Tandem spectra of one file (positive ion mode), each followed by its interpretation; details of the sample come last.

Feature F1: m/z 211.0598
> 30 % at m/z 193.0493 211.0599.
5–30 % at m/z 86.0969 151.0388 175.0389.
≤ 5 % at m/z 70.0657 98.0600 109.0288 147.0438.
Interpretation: Level 3: C10H10O5 | [M+H]+ | 2,4-diacetylphloroglucinol or isomer | CC(=O)c1c(O)cc(O)c(C(C)=O)c1O. Belongs to Organic oxygen compounds > Organooxygen compounds. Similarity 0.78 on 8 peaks. tR 4.6 min.
Annotated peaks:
  109.0288 C6H5O2+
  147.0438 C9H7O2+ (loss of CH2O2 + H2O)
  151.0388 C8H7O3+ (loss of C2H4O2)
  175.0389 C10H7O3+ (loss of 2 H2O)
  193.0493 C10H9O4+ (loss of H2O)
  211.0599 precursor

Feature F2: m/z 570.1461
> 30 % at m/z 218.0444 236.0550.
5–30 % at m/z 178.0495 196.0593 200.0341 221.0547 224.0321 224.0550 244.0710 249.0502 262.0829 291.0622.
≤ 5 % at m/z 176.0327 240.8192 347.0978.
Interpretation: Unassigned. tR 4.6 min.

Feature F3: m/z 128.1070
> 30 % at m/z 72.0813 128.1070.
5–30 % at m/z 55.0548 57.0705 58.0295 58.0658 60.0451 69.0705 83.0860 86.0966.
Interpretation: Composition C7H14NO+; not identified further. tR 4.6 min.
Annotated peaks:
  55.0548 C4H7+ (loss of C3H7NO)
  57.0705 C4H9+ (loss of C3H5NO)
  58.0295 C2H4NO+ (loss of C5H10)
  58.0658 C3H8N+ (loss of C4H6O)
  60.0451 C2H6NO+ (loss of C5H8)
  69.0705 C5H9+ (loss of C2H5NO)
  72.0813 C4H10N+ (loss of C3H4O)
  83.0860 C6H11+ (loss of CH3NO)
  86.0966 C5H12N+ (loss of C2H2O)
  128.1070 precursor

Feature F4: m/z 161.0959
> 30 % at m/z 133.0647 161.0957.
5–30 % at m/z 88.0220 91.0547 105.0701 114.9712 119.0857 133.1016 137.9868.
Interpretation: Composition C11H13O+; not identified further. tR 4.7 min.
Annotated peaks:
  91.0547 C7H7+ (loss of C4H6O)
  105.0701 C8H9+ (loss of C3H4O)
  119.0857 C9H11+ (loss of C2H2O)
  133.0647 C9H9O+ (loss of C2H4)
  133.1016 C10H13+ (loss of CO)
  161.0957 precursor

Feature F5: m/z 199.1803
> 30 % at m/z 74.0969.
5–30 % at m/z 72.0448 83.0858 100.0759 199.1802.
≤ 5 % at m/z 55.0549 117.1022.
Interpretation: Likely formula C11H22N2O ([M+H]+, ion C11H23N2O+). Class: Organic carbonic acids and derivatives. tR 4.7 min.
Annotated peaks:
  72.0448 C3H6NO+
  74.0969 C4H12N+
  83.0858 C6H11+
  100.0759 C5H10NO+ (loss of C6H13N)
  199.1802 precursor
Chance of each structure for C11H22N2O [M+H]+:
  3-cyclohexyl-1,1-diethylurea, CCN(CC)C(=O)NC1CCCCC1, p=0.20
  none of these, p=0.80

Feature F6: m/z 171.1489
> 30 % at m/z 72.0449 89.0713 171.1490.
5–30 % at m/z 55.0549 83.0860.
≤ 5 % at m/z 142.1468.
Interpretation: Likely formula C9H18N2O ([M+H]+, ion C9H19N2O+). tR 4.7 min.
Annotated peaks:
  55.0549 C4H7+
  72.0449 C3H6NO+ (loss of C6H13N)
  83.0860 C6H11+ (loss of C3H8N2O)
  89.0713 C3H9N2O+ (loss of C6H10)
  171.1490 precursor
Chance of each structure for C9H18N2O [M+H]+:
  3-Cyclohexyl-1,1-dimethylurea, CN(C)C(=O)NC1CCCCC1, p=0.28
  none of these, p=0.72

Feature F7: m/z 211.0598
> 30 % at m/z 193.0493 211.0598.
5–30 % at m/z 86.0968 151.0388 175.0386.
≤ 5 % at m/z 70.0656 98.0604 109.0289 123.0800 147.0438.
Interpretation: [M+H]+ of C10H10O5. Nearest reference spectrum 2,4-diacetylphloroglucinol, CC(=O)c1c(O)cc(O)c(C(C)=O)c1O; the fit is partial, so an isomer is as likely. (Organic oxygen compounds > Organooxygen compounds). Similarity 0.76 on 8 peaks. tR 4.7 min.
Annotated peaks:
  109.0289 C6H5O2+
  147.0438 C9H7O2+ (loss of CH2O2 + H2O)
  151.0388 C8H7O3+ (loss of C2H4O2)
  175.0386 C10H7O3+ (loss of 2 H2O)
  193.0493 C10H9O4+ (loss of H2O)
  211.0598 precursor

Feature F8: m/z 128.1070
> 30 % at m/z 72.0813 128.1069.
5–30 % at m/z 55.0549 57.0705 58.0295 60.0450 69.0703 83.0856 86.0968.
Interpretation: Composition C7H14NO+; not identified further. tR 4.8 min.
Annotated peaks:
  55.0549 C4H7+ (loss of C3H7NO)
  57.0705 C4H9+ (loss of C3H5NO)
  58.0295 C2H4NO+ (loss of C5H10)
  60.0450 C2H6NO+ (loss of C5H8)
  69.0703 C5H9+ (loss of C2H5NO)
  72.0813 C4H10N+ (loss of C3H4O)
  83.0856 C6H11+ (loss of CH3NO)
  86.0968 C5H12N+ (loss of C2H2O)
  128.1069 precursor

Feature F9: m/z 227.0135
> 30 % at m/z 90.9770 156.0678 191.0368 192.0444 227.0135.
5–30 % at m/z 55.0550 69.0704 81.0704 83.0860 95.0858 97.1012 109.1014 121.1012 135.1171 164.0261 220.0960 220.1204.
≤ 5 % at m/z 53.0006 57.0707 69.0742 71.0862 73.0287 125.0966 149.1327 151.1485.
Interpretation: Likely formula C10H8Cl2N2 ([M+H]+, ion C10H9Cl2N2+). tR 4.8 min.
Annotated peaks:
  55.0550 C4H7+
  81.0704 C6H9+
  164.0261 C9H7ClN+ (loss of CH2ClN)
  191.0368 C10H8ClN2+ (loss of HCl)
  192.0444 C10H9ClN2+•
  227.0135 precursor
Chance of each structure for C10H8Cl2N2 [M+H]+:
  aminopyrrolnitrin, Nc1c(Cl)cccc1-c1c[nH]cc1Cl, p=0.39
  2,7-dichloronaphthalene-1,8-diamine, Nc1c(Cl)ccc2ccc(Cl)c(N)c12, p=0.04
  none of these, p=0.57

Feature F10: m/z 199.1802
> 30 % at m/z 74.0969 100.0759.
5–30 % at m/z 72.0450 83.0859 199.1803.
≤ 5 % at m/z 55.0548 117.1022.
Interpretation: Likely formula C11H22N2O ([M+H]+, ion C11H23N2O+). Class: Organic carbonic acids and derivatives. tR 4.8 min.
Annotated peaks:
  72.0450 C3H6NO+
  74.0969 C4H12N+
  83.0859 C6H11+
  100.0759 C5H10NO+ (loss of C6H13N)
  199.1803 precursor
Chance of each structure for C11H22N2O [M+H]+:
  3-cyclohexyl-1,1-diethylurea, CCN(CC)C(=O)NC1CCCCC1, p=0.20
  none of these, p=0.80

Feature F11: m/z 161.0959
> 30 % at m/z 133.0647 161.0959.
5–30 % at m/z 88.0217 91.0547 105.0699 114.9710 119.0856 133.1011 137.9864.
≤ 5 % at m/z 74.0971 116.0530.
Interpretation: Composition C11H13O+; not identified further. tR 4.8 min.
Annotated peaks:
  91.0547 C7H7+ (loss of C4H6O)
  105.0699 C8H9+ (loss of C3H4O)
  119.0856 C9H11+ (loss of C2H2O)
  133.0647 C9H9O+ (loss of C2H4)
  133.1011 C10H13+ (loss of CO)
  161.0959 precursor
Chance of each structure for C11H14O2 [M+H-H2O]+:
  3-(4-ethylphenyl)propanoic Acid, CCc1ccc(CCC(=O)O)cc1, p=0.12
  Ethyl 3-phenylpropionate, CCOC(=O)CCc1ccccc1, p=0.06
  none of these, p=0.82

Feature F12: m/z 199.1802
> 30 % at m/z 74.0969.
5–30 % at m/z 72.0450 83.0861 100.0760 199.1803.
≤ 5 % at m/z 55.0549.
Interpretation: Likely formula C11H22N2O ([M+H]+, ion C11H23N2O+). Class: Organic carbonic acids and derivatives. tR 4.9 min.
Annotated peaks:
  72.0450 C3H6NO+
  74.0969 C4H12N+
  83.0861 C6H11+
  100.0760 C5H10NO+ (loss of C6H13N)
  199.1803 precursor
Chance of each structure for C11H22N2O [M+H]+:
  3-cyclohexyl-1,1-diethylurea, CCN(CC)C(=O)NC1CCCCC1, p=0.20
  none of these, p=0.80

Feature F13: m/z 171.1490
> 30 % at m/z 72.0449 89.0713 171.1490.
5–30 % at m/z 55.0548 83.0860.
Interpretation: Likely formula C9H18N2O ([M+H]+, ion C9H19N2O+). tR 4.9 min.
Annotated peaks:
  55.0548 C4H7+
  72.0449 C3H6NO+ (loss of C6H13N)
  83.0860 C6H11+ (loss of C3H8N2O)
  89.0713 C3H9N2O+ (loss of C6H10)
  171.1490 precursor
Chance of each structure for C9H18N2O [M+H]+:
  3-Cyclohexyl-1,1-dimethylurea, CN(C)C(=O)NC1CCCCC1, p=0.28
  none of these, p=0.72

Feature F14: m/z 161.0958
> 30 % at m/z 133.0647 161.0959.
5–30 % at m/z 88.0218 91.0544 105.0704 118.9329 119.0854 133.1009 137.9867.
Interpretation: Composition C11H13O+; not identified further. tR 4.9 min.
Annotated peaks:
  91.0544 C7H7+ (loss of C4H6O)
  105.0704 C8H9+ (loss of C3H4O)
  119.0854 C9H11+ (loss of C2H2O)
  133.0647 C9H9O+ (loss of C2H4)
  133.1009 C10H13+ (loss of CO)
  161.0959 precursor
Chance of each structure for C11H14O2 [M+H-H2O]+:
  3-(4-ethylphenyl)propanoic Acid, CCc1ccc(CCC(=O)O)cc1, p=0.12
  Ethyl 3-phenylpropionate, CCOC(=O)CCc1ccccc1, p=0.06
  none of these, p=0.82

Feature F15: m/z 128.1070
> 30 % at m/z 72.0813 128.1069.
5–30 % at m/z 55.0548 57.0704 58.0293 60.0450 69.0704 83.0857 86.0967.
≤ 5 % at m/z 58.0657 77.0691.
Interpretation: Composition C7H14NO+; not identified further. tR 4.9 min.
Annotated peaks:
  55.0548 C4H7+ (loss of C3H7NO)
  57.0704 C4H9+ (loss of C3H5NO)
  58.0293 C2H4NO+ (loss of C5H10)
  58.0657 C3H8N+ (loss of C4H6O)
  60.0450 C2H6NO+ (loss of C5H8)
  69.0704 C5H9+ (loss of C2H5NO)
  72.0813 C4H10N+ (loss of C3H4O)
  83.0857 C6H11+ (loss of CH3NO)
  86.0967 C5H12N+ (loss of C2H2O)
  128.1069 precursor

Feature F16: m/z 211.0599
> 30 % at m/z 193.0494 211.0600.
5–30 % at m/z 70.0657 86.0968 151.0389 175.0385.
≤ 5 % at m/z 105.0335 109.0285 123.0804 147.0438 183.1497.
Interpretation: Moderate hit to 2,4-diacetylphloroglucinol, CC(=O)c1c(O)cc(O)c(C(C)=O)c1O; C10H10O5 as [M+H]+. The formula is firmer than the structure. Class: Organooxygen compounds. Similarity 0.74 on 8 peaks. tR 4.9 min.
Annotated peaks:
  109.0285 C6H5O2+
  147.0438 C9H7O2+ (loss of CH2O2 + H2O)
  151.0389 C8H7O3+ (loss of C2H4O2)
  175.0385 C10H7O3+ (loss of 2 H2O)
  193.0494 C10H9O4+ (loss of H2O)
  211.0600 precursor

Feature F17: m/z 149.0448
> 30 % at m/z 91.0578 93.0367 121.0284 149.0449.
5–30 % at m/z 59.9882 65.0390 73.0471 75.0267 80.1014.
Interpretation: Not annotated. tR 4.9 min.

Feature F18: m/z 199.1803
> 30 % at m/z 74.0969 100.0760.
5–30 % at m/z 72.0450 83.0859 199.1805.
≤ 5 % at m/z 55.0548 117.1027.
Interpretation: Likely formula C11H22N2O ([M+H]+, ion C11H23N2O+). Class: Organic carbonic acids and derivatives. tR 5.0 min.
Annotated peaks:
  72.0450 C3H6NO+
  74.0969 C4H12N+
  83.0859 C6H11+
  100.0760 C5H10NO+ (loss of C6H13N)
  199.1805 precursor
Chance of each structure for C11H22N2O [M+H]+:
  3-cyclohexyl-1,1-diethylurea, CCN(CC)C(=O)NC1CCCCC1, p=0.20
  none of these, p=0.80

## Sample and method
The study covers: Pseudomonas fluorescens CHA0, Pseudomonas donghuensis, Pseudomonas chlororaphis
MS platform: Q Exactive HF
Preparation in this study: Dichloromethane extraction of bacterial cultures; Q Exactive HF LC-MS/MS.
This injection: extract: dichloromethane
Project: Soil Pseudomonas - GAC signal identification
